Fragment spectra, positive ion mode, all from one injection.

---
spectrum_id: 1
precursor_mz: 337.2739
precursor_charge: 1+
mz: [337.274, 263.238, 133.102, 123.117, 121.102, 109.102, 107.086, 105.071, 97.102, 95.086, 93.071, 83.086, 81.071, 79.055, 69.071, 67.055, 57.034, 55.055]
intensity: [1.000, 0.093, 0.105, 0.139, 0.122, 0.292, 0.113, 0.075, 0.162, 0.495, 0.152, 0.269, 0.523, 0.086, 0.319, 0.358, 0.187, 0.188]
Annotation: Ion formula C21H37O3+; adduct and structure open. Confidence 1.00. Elutes at 11.3 min.
Annotated peaks: 337.274: C21H37O3+ (precursor); 263.238: C18H31O+ loss of C3H6O2; 133.102: C10H13+; 123.117: C9H15+; 121.102: C9H13+; 109.102: C8H13+; 107.086: C8H11+; 105.071: C8H9+; 97.102: C7H13+; 95.086: C7H11+; 93.071: C7H9+; 83.086: C6H11+; 81.071: C6H9+; 79.055: C6H7+; 69.071: C5H9+; 67.055: C5H7+; 57.034: C3H5O+; 55.055: C4H7+

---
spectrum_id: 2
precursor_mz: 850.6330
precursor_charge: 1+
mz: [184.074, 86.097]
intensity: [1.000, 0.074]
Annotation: Ion formula C49H89NO8P+; adduct and structure open. Class: Glycerophospholipids. Confidence 0.98. Elutes at 11.2 min.
Annotated peaks: 184.074: C5H15NO4P+; 86.097: C5H12N+

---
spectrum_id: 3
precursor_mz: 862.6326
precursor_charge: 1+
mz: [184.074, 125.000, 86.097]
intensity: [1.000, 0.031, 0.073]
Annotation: C50H89NO8P+; most likely C50H88NO8P as [M+H]+. No structure assigned. Confidence 0.93. Elutes at 10.9 min.
Annotated peaks: 184.074: C5H15NO4P+; 86.097: C5H12N+

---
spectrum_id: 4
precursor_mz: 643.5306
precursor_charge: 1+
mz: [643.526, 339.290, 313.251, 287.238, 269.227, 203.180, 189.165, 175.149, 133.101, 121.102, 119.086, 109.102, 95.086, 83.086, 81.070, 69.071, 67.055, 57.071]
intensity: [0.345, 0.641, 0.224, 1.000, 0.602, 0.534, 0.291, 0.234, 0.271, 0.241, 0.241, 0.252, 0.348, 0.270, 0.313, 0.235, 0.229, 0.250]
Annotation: C41H71O5+; most likely C41H70O5 as [M+H]+. No structure assigned. Confidence 0.96. Elutes at 11.2 min.
Annotated peaks: 643.526: C41H71O5+ (precursor); 339.290: C21H39O3+; 287.238: C20H31O+; 269.227: C20H29+; 203.180: C15H23+; 189.165: C14H21+; 175.149: C13H19+; 133.101: C10H13+; 121.102: C9H13+; 119.086: C9H11+; 109.102: C8H13+; 95.086: C7H11+; 83.086: C6H11+; 81.070: C6H9+; 69.071: C5H9+; 67.055: C5H7+; 57.071: C4H9+

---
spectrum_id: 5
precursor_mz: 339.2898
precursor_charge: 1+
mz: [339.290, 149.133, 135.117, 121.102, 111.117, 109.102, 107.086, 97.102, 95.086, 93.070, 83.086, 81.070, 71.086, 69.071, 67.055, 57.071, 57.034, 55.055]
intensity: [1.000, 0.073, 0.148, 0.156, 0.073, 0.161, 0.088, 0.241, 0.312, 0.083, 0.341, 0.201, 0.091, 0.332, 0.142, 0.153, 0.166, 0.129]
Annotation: Ion formula C21H39O3+; adduct and structure open. Confidence 1.00. Elutes at 11.2 min.
Annotated peaks: 339.290: C21H39O3+ (precursor); 149.133: C11H17+; 135.117: C10H15+; 121.102: C9H13+; 111.117: C8H15+; 109.102: C8H13+; 107.086: C8H11+; 97.102: C7H13+; 95.086: C7H11+; 93.070: C7H9+; 83.086: C6H11+; 81.070: C6H9+; 71.086: C5H11+; 69.071: C5H9+; 67.055: C5H7+; 57.071: C4H9+; 57.034: C3H5O+; 55.055: C4H7+

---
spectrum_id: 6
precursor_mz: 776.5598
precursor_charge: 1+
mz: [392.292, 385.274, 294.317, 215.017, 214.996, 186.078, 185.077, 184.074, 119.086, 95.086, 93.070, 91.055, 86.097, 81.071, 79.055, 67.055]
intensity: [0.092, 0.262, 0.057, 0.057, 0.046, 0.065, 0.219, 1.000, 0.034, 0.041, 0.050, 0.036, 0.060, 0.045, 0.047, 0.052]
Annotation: Ion formula C45H79NO7P+; adduct and structure open. Confidence 0.99. Elutes at 11.0 min.
Annotated peaks: 294.317: C20H40N+; 184.074: C5H15NO4P+; 95.086: C7H11+; 93.070: C7H9+; 86.097: C5H12N+; 81.071: C6H9+; 79.055: C6H7+; 67.055: C5H7+

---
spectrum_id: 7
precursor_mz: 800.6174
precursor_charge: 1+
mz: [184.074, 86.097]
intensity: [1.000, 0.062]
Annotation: Ion formula C45H87NO8P+; adduct and structure open. Confidence 1.00. Elutes at 11.1 min.
Annotated peaks: 184.074: C5H15NO4P+; 86.097: C5H12N+

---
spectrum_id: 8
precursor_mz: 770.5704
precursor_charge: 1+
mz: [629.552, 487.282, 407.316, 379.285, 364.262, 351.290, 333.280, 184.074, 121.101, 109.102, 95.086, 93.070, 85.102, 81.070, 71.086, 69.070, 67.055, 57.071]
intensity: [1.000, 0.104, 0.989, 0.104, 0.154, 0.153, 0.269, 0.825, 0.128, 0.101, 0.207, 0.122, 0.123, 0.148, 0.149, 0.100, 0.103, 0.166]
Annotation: Ion formula C43H81NO8P+; adduct and structure open. Class: Glycerophospholipids. Confidence 0.99. Elutes at 11.2 min.
Annotated peaks: 629.552: C41H73O4+; 487.282: C25H44O7P+; 407.316: C25H43O4+; 379.285: C23H39O4+; 364.262: C18H39NO4P+; 351.290: C22H39O3+; 333.280: C22H37O2+; 184.074: C5H15NO4P+; 121.101: C9H13+; 109.102: C8H13+; 95.086: C7H11+; 93.070: C7H9+; 85.102: C6H13+; 81.070: C6H9+; 71.086: C5H11+; 69.070: C5H9+; 67.055: C5H7+; 57.071: C4H9+

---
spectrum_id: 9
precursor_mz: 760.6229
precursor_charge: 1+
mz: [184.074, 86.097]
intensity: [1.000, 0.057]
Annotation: [M+H]+ of PC O-35:1, C43H86NO7P. Confidence 0.93. Elutes at 11.3 min.
Annotated peaks: 184.074: C5H15NO4P+; 86.097: C5H12N+

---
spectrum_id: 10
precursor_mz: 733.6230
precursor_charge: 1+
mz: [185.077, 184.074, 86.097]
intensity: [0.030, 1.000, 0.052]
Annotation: sphingomyelin; SM 36:0;O2; C41H85N2O6P; [M+H]+. Only the total of carbons and double bonds is known. Elutes at 11.1 min.
Annotated peaks: 184.074: C5H15NO4P+; 86.097: C5H12N+

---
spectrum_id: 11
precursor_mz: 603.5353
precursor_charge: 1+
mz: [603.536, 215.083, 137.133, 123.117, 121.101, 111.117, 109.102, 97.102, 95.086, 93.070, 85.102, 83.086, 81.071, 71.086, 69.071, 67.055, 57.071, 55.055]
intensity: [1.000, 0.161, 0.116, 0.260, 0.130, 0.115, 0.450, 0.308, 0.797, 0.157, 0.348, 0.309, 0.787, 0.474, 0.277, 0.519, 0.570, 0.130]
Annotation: Ion formula C39H71O4+; adduct and structure open. Class: Glycerolipids. Confidence 0.93. Elutes at 11.1 min.
Annotated peaks: 603.536: C39H71O4+ (precursor); 137.133: C10H17+; 123.117: C9H15+; 121.101: C9H13+; 111.117: C8H15+; 109.102: C8H13+; 97.102: C7H13+; 95.086: C7H11+; 93.070: C7H9+; 85.102: C6H13+; 83.086: C6H11+; 81.071: C6H9+; 71.086: C5H11+; 69.071: C5H9+; 67.055: C5H7+; 57.071: C4H9+; 55.055: C4H7+

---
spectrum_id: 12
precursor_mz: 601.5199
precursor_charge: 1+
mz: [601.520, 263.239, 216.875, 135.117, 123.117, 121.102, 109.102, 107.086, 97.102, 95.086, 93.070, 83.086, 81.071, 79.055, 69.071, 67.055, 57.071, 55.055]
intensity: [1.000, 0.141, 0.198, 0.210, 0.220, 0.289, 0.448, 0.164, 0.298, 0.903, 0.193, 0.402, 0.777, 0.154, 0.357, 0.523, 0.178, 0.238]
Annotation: Ion formula C39H69O4+; adduct and structure open. Confidence 0.99. Elutes at 11.3 min.
Annotated peaks: 601.520: C39H69O4+ (precursor); 263.239: C18H31O+; 135.117: C10H15+; 123.117: C9H15+; 121.102: C9H13+; 109.102: C8H13+; 107.086: C8H11+; 97.102: C7H13+; 95.086: C7H11+; 93.070: C7H9+; 83.086: C6H11+; 81.071: C6H9+; 79.055: C6H7+; 69.071: C5H9+; 67.055: C5H7+; 57.071: C4H9+; 55.055: C4H7+

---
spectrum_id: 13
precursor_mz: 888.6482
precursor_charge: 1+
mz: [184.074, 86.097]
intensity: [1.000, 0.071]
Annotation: Level 3: PC 44:7 | C52H90NO8P | [M+H]+. Elutes at 11.1 min.
Annotated peaks: 184.074: C5H15NO4P+; 86.097: C5H12N+

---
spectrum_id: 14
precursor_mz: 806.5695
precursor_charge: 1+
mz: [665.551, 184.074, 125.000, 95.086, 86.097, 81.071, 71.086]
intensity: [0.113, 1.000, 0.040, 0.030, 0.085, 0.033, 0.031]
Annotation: Ion formula C46H81NO8P+; adduct and structure open. Confidence 0.99. Elutes at 11.0 min.
Annotated peaks: 184.074: C5H15NO4P+; 86.097: C5H12N+

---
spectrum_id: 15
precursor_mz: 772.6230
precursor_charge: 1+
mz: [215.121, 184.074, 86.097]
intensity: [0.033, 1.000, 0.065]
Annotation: Lipid: PC O-36:2 (C44H86NO7P, [M+H]+). Sum composition; the individual chains are not resolved. Elutes at 11.1 min.
Annotated peaks: 184.074: C5H15NO4P+; 86.097: C5H12N+

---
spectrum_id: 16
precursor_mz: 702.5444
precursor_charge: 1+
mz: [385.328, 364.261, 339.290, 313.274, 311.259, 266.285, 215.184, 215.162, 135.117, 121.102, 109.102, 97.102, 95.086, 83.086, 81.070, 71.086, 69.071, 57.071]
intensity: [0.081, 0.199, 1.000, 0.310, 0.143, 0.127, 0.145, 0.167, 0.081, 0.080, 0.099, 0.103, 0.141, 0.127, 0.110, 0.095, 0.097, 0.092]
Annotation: Ion formula C39H77NO7P+; adduct and structure open. Confidence 1.00. Elutes at 11.3 min.
Annotated peaks: 364.261: C18H39NO4P+; 339.290: C21H39O3+; 313.274: C19H37O3+; 311.259: C19H35O3+; 266.285: C18H36N+; 135.117: C10H15+; 121.102: C9H13+; 109.102: C8H13+; 97.102: C7H13+; 95.086: C7H11+; 83.086: C6H11+; 81.070: C6H9+; 71.086: C5H11+; 69.071: C5H9+; 57.071: C4H9+

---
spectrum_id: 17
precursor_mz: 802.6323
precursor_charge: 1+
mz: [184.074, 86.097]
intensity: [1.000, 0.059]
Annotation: PC 37:1, C45H88NO8P, [M+H]+; phosphatidylcholine by its class-specific fragments. Sum composition; the individual chains are not resolved. Elutes at 10.9 min.
Annotated peaks: 184.074: C5H15NO4P+; 86.097: C5H12N+

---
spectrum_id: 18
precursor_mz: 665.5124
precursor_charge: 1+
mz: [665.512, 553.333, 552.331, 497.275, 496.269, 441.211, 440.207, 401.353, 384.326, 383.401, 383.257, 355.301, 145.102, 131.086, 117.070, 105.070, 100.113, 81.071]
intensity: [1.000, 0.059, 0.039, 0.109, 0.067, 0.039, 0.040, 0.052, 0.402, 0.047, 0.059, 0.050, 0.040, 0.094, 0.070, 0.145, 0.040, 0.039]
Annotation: Best ion formula, uncertain: C41H70NaO5+. Elutes at 11.2 min.
Annotated peaks: 665.512: C41H70NaO5+ (precursor); 383.257: C23H36NaO3+; 355.301: C25H39O+; 145.102: C11H13+; 131.086: C10H11+; 117.070: C9H9+; 105.070: C8H9+; 81.071: C6H9+

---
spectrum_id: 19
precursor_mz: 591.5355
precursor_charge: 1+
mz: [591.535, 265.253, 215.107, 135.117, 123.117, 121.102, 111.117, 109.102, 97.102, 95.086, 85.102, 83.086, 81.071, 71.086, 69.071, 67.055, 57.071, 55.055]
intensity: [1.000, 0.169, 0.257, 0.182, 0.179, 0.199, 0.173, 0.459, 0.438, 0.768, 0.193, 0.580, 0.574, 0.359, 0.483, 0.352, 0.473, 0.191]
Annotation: Ion formula C38H71O4+; adduct and structure open. Confidence 1.00. Elutes at 11.1 min.
Annotated peaks: 591.535: C38H71O4+ (precursor); 265.253: C18H33O+; 135.117: C10H15+; 123.117: C9H15+; 121.102: C9H13+; 111.117: C8H15+; 109.102: C8H13+; 97.102: C7H13+; 95.086: C7H11+; 85.102: C6H13+; 83.086: C6H11+; 81.071: C6H9+; 71.086: C5H11+; 69.071: C5H9+; 67.055: C5H7+; 57.071: C4H9+; 55.055: C4H7+

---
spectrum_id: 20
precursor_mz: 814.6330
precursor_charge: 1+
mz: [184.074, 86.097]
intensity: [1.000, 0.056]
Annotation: C46H89NO8P+; most likely C46H88NO8P as [M+H]+. No structure assigned. Class: Glycerophospholipids. Confidence 0.96. Elutes at 11.3 min.
Annotated peaks: 184.074: C5H15NO4P+; 86.097: C5H12N+

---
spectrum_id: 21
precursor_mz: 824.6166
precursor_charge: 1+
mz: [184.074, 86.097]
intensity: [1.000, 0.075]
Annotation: Ion formula C47H87NO8P+; adduct and structure open. Class: Glycerophospholipids. Confidence 1.00. Elutes at 11.0 min.
Annotated peaks: 184.074: C5H15NO4P+; 86.097: C5H12N+

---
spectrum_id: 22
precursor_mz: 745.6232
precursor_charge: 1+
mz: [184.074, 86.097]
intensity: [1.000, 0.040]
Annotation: SM 37:1;O2, C42H85N2O6P, [M+H]+; sphingomyelin by its class-specific fragments. Only the total of carbons and double bonds is known. Elutes at 11.1 min.
Annotated peaks: 184.074: C5H15NO4P+; 86.097: C5H12N+

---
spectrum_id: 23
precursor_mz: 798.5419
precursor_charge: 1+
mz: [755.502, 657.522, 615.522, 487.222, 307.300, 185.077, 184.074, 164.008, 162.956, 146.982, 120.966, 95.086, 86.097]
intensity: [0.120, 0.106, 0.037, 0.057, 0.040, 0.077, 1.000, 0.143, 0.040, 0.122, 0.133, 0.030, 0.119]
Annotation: Ion formula C42H82KNO8P+; adduct and structure open. Another ion of the same compound would help confirm this. Confidence 0.97. Elutes at 11.0 min.
Annotated peaks: 755.502: C40H77KO8P+ loss of C2H5N; 487.222: C22H41KO7P+; 162.956: C2H5KO4P+; 86.097: C5H12N+

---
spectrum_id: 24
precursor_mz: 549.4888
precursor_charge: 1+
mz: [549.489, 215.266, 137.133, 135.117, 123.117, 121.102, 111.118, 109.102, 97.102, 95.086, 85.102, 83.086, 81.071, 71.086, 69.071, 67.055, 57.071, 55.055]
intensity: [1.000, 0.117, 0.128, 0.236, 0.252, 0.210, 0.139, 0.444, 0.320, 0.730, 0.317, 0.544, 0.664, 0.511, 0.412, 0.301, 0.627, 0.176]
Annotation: C35H65O4+; most likely C35H66O5 as [M+H-H2O]+. No structure assigned. Confidence 0.97. Elutes at 11.3 min.
Annotated peaks: 549.489: C35H65O4+ (precursor); 137.133: C10H17+; 135.117: C10H15+; 123.117: C9H15+; 121.102: C9H13+; 111.118: C8H15+; 109.102: C8H13+; 97.102: C7H13+; 95.086: C7H11+; 85.102: C6H13+; 83.086: C6H11+; 81.071: C6H9+; 71.086: C5H11+; 69.071: C5H9+; 67.055: C5H7+; 57.071: C4H9+; 55.055: C4H7+

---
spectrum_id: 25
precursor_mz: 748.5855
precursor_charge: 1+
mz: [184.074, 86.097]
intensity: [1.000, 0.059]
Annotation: [M+H]+ of PC 33:0, C41H82NO8P (rule-based lipid annotation). Elutes at 10.9 min.
Annotated peaks: 184.074: C5H15NO4P+; 86.097: C5H12N+

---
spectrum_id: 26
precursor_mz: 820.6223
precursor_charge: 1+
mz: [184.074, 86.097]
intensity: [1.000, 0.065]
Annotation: C48H87NO7P+; most likely C48H86NO7P as [M+H]+. No structure assigned. Confidence 0.92. Elutes at 11.0 min.
Annotated peaks: 184.074: C5H15NO4P+; 86.097: C5H12N+

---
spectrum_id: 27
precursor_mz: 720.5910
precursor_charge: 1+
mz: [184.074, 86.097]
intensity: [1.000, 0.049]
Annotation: Lipid: PC O-32:0 (C40H82NO7P, [M+H]+). Only the total of carbons and double bonds is known. Elutes at 11.2 min.
Annotated peaks: 184.074: C5H15NO4P+; 86.097: C5H12N+

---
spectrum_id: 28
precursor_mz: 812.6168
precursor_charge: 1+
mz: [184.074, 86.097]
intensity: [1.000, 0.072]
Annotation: PC 38:3, C46H86NO8P, [M+H]+; phosphatidylcholine by its class-specific fragments. Elutes at 10.9 min.
Annotated peaks: 184.074: C5H15NO4P+; 86.097: C5H12N+

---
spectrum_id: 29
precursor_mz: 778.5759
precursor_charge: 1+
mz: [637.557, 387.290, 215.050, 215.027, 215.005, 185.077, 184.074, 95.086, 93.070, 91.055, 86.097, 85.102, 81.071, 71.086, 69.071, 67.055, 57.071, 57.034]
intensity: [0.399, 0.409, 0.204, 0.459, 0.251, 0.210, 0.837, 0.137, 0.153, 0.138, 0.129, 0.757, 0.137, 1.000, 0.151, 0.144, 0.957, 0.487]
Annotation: Best ion formula, uncertain: C45H81NO7P+. Confidence 0.80. Elutes at 11.2 min.
Annotated peaks: 637.557: C43H73O3+; 387.290: C25H39O3+; 184.074: C5H15NO4P+; 95.086: C7H11+; 93.070: C7H9+; 91.055: C7H7+; 86.097: C5H12N+; 85.102: C6H13+; 81.071: C6H9+; 71.086: C5H11+; 69.071: C5H9+; 67.055: C5H7+; 57.071: C4H9+; 57.034: C3H5O+

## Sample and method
Organism or sample type: Danio rerio
Acquired on: Thermo Q Exactive HF-X Orbitrap
Time: 4 weeks
Genotype: wild type
Material: muscle
Method: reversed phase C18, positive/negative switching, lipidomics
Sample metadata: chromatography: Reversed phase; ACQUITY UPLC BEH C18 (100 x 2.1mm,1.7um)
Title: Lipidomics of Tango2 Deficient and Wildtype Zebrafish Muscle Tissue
